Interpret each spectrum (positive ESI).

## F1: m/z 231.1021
{55.019, 0.042} C3H3O+
{91.055, 0.063} C7H7+ benzyl/tropylium
{115.055, 1.000} C9H7+
{128.951, 0.088}
{129.070, 0.162} C10H9+
{135.946, 0.024}
{143.086, 0.049} C11H11+ loss of C3H4O3
{146.962, 0.044}
{153.070, 0.343} C12H9+ loss of C2H6O3
{155.086, 0.285} C12H11+ loss of C2H4O3
{157.065, 0.076} C11H9O+ loss of C3H6O2
{158.962, 0.075}
{170.073, 0.065}
{171.081, 0.122} C12H11O+ loss of C2H4O2
{176.972, 0.032}
{181.065, 0.297} C13H9O+ loss of CH6O2
{185.096, 0.599} C13H13O+ loss of CH2O2
{187.112, 0.041} C13H15O+ loss of CO2
{189.091, 0.029} C12H13O2+ loss of C2H2O
{199.076, 0.159} C13H11O2+ loss of CH4O
{213.091, 0.178} C14H13O2+ loss of H2O
{231.102, 0.177} C14H15O3+ (precursor)
-> Neutral formula C14H14O3 ([M+H]+); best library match Kawain, SMILES COC1=CC(=O)OC(C=Cc2ccccc2)C1. It comes off at 5.1 min.

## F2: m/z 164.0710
{80.946, 0.032}
{81.946, 0.048}
{84.960, 0.016}
{99.956, 0.012}
{100.025, 0.044}
{108.081, 0.093} C7H10N+ loss of C2O2
{116.967, 0.048}
{117.967, 0.062}
{118.036, 0.012}
{118.065, 0.151} C8H8N+ loss of CH2O2
{119.050, 0.015}
{119.976, 0.012}
{136.076, 1.000} C8H10NO+ loss of CO
{139.982, 0.157}
{140.982, 0.441}
{146.060, 0.160} C9H8NO+ loss of H2O
{146.081, 0.011}
{147.044, 0.010}
{164.071, 0.832} C9H10NO2+ (precursor)
-> Composition C9H10NO2+; not identified further. It comes off at 5.2 min.

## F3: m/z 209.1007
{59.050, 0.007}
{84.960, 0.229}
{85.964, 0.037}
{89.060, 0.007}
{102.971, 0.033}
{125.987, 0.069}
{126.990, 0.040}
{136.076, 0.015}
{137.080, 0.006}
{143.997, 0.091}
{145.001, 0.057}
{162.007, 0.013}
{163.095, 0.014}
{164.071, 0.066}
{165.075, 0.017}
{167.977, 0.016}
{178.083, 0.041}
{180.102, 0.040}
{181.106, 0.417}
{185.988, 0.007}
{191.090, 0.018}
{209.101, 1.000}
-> No annotation. It comes off at 5.1 min.

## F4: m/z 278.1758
{60.911, 0.011}
{90.977, 0.023}
{91.055, 0.051} C7H7+
{115.055, 0.010}
{117.070, 0.164} C9H9+
{132.053, 0.015}
{135.044, 0.026}
{136.048, 0.058}
{155.086, 0.015}
{159.081, 0.012}
{161.059, 0.038}
{162.063, 0.094}
{183.081, 0.050} C13H11O+ loss of C3H13NO2
{187.112, 0.254} C13H15O+ loss of C3H9NO2
{213.923, 0.136}
{215.107, 0.059} C14H15O2+ loss of C2H9NO
{231.933, 0.014}
{233.118, 1.000} C14H17O3+ loss of C2H7N
{236.940, 0.013}
-> Composition C16H24NO3+; not identified further. It comes off at 5.2 min.

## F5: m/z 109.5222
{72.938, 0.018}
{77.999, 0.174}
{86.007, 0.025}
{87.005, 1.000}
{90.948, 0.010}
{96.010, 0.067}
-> No confident match or formula. It comes off at 5.1 min.

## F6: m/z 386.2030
{57.034, 0.042} C3H5O+
{61.029, 0.073} C2H5O2+
{69.034, 0.136} C4H5O+
{73.029, 0.409} C3H5O2+
{85.029, 0.679} C4H5O2+
{87.045, 0.105} C4H7O2+
{91.039, 0.060} C3H7O3+
{97.029, 0.448} C5H5O2+
{109.029, 0.057} C6H5O2+
{115.040, 0.527} C5H7O3+
{127.039, 0.411} C6H7O3+
{133.050, 0.682} C5H9O4+
{145.050, 1.000} C6H9O4+
{150.076, 0.078} C5H12NO4+
{163.060, 0.348} C6H11O5+
{223.060, 0.062}
{237.133, 0.194} C10H21O6+
{241.071, 0.065}
{259.081, 0.198}
{277.092, 0.056}
{295.102, 0.244}
{386.201, 0.069} C15H32NO10+ (precursor)
-> Likely formula C15H28O10 ([M+NH4]+, ion C15H32NO10+). It comes off at 5.1 min.
Possible structures for C15H28O10 [M+NH4]+ (probability): CCCCOC1OC(COC2OCC(O)C(O)C2O)C(O)C(O)C1O (in silico): 0.07 | CCC(C)OC1OC(COC2OCC(O)C(O)C2O)C(O)C(O)C1O (in silico): 0.05 | CC(C)COC1OC(COC2OCC(O)C(O)C2O)C(O)C(O)C1O (in silico): 0.04 | something else: 0.84

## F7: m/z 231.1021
{55.019, 0.040} C3H3O+
{91.055, 0.070} C7H7+ benzyl/tropylium
{99.045, 0.029} C5H7O2+
{115.055, 1.000} C9H7+
{128.951, 0.099}
{129.070, 0.165} C10H9+
{143.086, 0.049} C11H11+ loss of C3H4O3
{146.962, 0.052}
{153.070, 0.349} C12H9+ loss of C2H6O3
{155.086, 0.268} C12H11+ loss of C2H4O3
{157.065, 0.061} C11H9O+ loss of C3H6O2
{158.962, 0.073}
{170.073, 0.065}
{171.081, 0.132} C12H11O+ loss of C2H4O2
{176.972, 0.025}
{181.065, 0.315} C13H9O+ loss of CH6O2
{185.097, 0.660} C13H13O+ loss of CH2O2
{187.112, 0.038} C13H15O+ loss of CO2
{189.092, 0.023} C12H13O2+ loss of C2H2O
{199.076, 0.171} C13H11O2+ loss of CH4O
{213.091, 0.200} C14H13O2+ loss of H2O
{231.102, 0.176} C14H15O3+ (precursor)
-> Putatively Kawain (C14H14O3, [M+H]+): C1C(OC)=CC(=O)OC1C=Cc1ccccc1. It comes off at 5.2 min.

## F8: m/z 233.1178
{91.055, 0.263} C7H7+ benzyl/tropylium
{105.070, 0.034} C8H9+ (piece *CCc1ccccc1)
{109.065, 0.027} C7H9O+
{111.044, 0.025} C6H7O2+
{115.055, 0.043} C9H7+
{117.070, 0.787} C9H9+
{121.065, 0.012} C8H9O+
{129.070, 0.076} C10H9+
{133.065, 0.010} C9H9O+
{141.070, 0.037} C11H9+ loss of C3H8O3
{145.065, 0.010} C10H9O+ loss of C4H8O2
{155.086, 0.241} C12H11+ loss of C2H6O3
{157.065, 0.013} C11H9O+ loss of C3H8O2
{157.102, 0.036} C12H13+ loss of C2H4O3
{159.081, 0.076} C11H11O+ loss of C3H6O2
{173.096, 0.042} C12H13O+ loss of C2H4O2
{183.081, 0.104} C13H11O+ loss of CH6O2
{187.112, 1.000} C13H15O+ loss of CH2O2
{191.108, 0.019} C12H15O2+ loss of C2H2O
{201.091, 0.041} C13H13O2+ loss of CH4O
{215.107, 0.180} C14H15O2+ loss of H2O
{233.118, 0.429} C14H17O3+ (precursor)
-> Dihydrokavain, C14H16O3, [M+H]+, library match (level 2). SMILES COC1=CC(=O)OC(CCc2ccccc2)C1 May be an in-source fragment of F4. It comes off at 5.1 min.

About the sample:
Organism or sample type: Piper betle
Instrument: Q Exactive
Material: stem
Dataset: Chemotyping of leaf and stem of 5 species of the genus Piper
